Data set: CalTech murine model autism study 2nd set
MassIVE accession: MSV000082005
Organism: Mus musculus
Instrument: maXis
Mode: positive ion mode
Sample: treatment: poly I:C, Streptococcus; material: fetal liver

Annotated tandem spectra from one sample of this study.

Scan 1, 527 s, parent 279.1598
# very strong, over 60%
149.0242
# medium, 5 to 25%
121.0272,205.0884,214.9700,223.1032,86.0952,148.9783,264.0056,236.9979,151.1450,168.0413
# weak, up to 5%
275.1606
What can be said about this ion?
C16H23O4+; most likely C16H22O4 as [M+H]+. No structure assigned. Likely class: Benzene and substituted derivatives.
Peaks: 149.0242 C8H5O3+
Ranked candidates for C16H22O4 [M+H]+: Dibutyl phthalate, CCCCOC(=O)c1ccccc1C(=O)OCCCC 33%; Diisobutyl phthalate, CC(C)COC(=O)c1ccccc1C(=O)OCC(C)C 5%; Butyl isobutyl phthalate, CCCCOC(=O)c1ccccc1C(=O)OCC(C)C 4%; Octyl hydrogen phthalate, CCCCCCCCOC(=O)c1ccccc1C(=O)O 3%; something else 55%

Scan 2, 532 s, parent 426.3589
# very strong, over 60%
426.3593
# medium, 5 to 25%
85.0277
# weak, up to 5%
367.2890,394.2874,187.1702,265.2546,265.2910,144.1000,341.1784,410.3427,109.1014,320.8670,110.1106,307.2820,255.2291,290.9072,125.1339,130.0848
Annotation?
Ion formula C25H48NO4+; adduct and structure open. Likely class: Fatty Acyls.
Peaks: 85.0277 C4H5O2+; 109.1014 C8H13+; 187.1702 C11H23O2+; 265.2546 C18H33O+; 265.2910 C19H37+; 426.3593 C25H48NO4+ (precursor)

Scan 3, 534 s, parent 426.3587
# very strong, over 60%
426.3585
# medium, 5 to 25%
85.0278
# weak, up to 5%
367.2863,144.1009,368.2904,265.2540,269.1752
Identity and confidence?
acylcarnitine; CAR 18:1; C25H47NO4; [M+H]+.
Peaks: 85.0278 C4H5O2+; 144.1009 C7H14NO2+; 265.2540 C18H33O+; 269.1752 C15H25O4+; 367.2863 C22H39O4+ (loss of C3H9N); 426.3585 C25H48NO4+ (precursor)

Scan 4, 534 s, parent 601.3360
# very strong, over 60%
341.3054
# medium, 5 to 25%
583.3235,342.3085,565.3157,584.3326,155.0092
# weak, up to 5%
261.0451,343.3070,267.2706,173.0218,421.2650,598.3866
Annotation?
Lipid LPI 18:0 (C27H53O12P, [M+H]+); chains and positions are not fixed.
Peaks: 341.3054 C21H41O3+; 565.3157 C27H50O10P+ (loss of 2 H2O); 583.3235 C27H52O11P+ (loss of H2O)

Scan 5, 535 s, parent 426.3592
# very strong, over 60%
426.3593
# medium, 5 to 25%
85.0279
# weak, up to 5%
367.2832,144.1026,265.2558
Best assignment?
Ion formula C25H48NO4+; adduct and structure open. Likely class: Fatty Acyls.
Peaks: 85.0279 C4H5O2+; 144.1026 C7H14NO2+; 367.2832 C22H39O4+ (loss of C3H9N); 426.3593 C25H48NO4+ (precursor)

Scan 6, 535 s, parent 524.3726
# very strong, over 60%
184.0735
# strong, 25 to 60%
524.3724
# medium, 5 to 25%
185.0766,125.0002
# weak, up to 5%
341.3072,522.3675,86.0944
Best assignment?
Ion formula C26H55NO7P+; adduct and structure open. Likely class: Glycerophospholipids.
Peaks: 125.0002 C2H6O4P+; 184.0735 C5H15NO4P+; 524.3724 C26H55NO7P+ (precursor)

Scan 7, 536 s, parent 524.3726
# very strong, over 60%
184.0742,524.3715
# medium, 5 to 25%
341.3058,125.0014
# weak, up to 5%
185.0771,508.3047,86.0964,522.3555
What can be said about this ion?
Ion formula C26H55NO7P+; adduct and structure open. Likely class: Glycerophospholipids.
Peaks: 184.0742 C5H15NO4P+; 341.3058 C21H41O3+; 524.3715 C26H55NO7P+ (precursor)

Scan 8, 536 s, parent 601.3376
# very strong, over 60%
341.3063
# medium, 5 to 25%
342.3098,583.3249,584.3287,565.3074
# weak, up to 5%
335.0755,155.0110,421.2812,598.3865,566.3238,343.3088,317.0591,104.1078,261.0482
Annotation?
Lipid LPI 18:0 (C27H53O12P, [M+H]+); chains and positions are not fixed.
Peaks: 155.0110 C3H8O5P+; 335.0755 C9H20O11P+; 341.3063 C21H41O3+; 421.2812 C21H41O8+; 583.3249 C27H52O11P+ (loss of H2O)

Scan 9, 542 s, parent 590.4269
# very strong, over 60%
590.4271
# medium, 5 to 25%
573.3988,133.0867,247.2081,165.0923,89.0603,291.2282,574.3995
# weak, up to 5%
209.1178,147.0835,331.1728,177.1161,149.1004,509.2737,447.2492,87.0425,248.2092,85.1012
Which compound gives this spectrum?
C31H60NO9+; most likely C31H56O9 as [M+NH4]+. No structure assigned.
Peaks: 85.1012 C6H13+; 165.0923 C10H13O2+; 177.1161 C11H15NO+•; 209.1178 C12H17O3+; 573.3988 C31H57O9+ (loss of NH3); 590.4271 C31H60NO9+ (precursor)
Ranked candidates for C31H56O9 [M+NH4]+: CCCCCCCCCc1ccc(OCCOCCOCCOCCOCCOCCOCCOCCO)cc1 44%; CCCCCCC(C)(C)c1ccc(OCCOCCOCCOCCOCCOCCOCCOCCO)cc1 19%; CCCCCCCCCc1ccccc1OCCOCCOCCOCCOCCOCCOCCOCCO 14%; CCC(C)CCC(CC)c1ccc(OCCOCCOCCOCCOCCOCCOCCOCCO)cc1 6%; something else 17%

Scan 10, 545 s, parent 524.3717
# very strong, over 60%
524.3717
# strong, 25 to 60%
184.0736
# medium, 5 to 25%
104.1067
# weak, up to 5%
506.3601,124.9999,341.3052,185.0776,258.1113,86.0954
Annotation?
LPC 18:0, C26H54NO7P, [M+H]+; lysophosphatidylcholine by its class-specific fragments.
Peaks: 104.1067 C5H14NO+; 124.9999 C2H6O4P+; 184.0736 C5H15NO4P+; 341.3052 C21H41O3+; 506.3601 C26H53NO6P+ (loss of H2O); 524.3717 C26H55NO7P+ (precursor)

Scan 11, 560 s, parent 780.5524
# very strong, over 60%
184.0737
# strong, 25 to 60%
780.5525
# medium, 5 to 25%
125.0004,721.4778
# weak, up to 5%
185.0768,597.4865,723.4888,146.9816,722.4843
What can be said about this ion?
C44H79NO8P+; most likely C44H78NO8P as [M+H]+. No structure assigned. Likely class: Glycerophospholipids.
Peaks: 125.0004 C2H6O4P+; 184.0737 C5H15NO4P+; 721.4778 C41H70O8P+ (loss of C3H9N); 780.5525 C44H79NO8P+ (precursor)

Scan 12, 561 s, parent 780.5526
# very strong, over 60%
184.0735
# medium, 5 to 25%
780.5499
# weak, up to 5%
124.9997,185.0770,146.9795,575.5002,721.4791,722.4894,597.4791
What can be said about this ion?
C44H79NO8P+; most likely C44H78NO8P as [M+H]+. No structure assigned. Likely class: Glycerophospholipids.
Peaks: 124.9997 C2H6O4P+; 184.0735 C5H15NO4P+; 780.5499 C44H79NO8P+ (precursor)
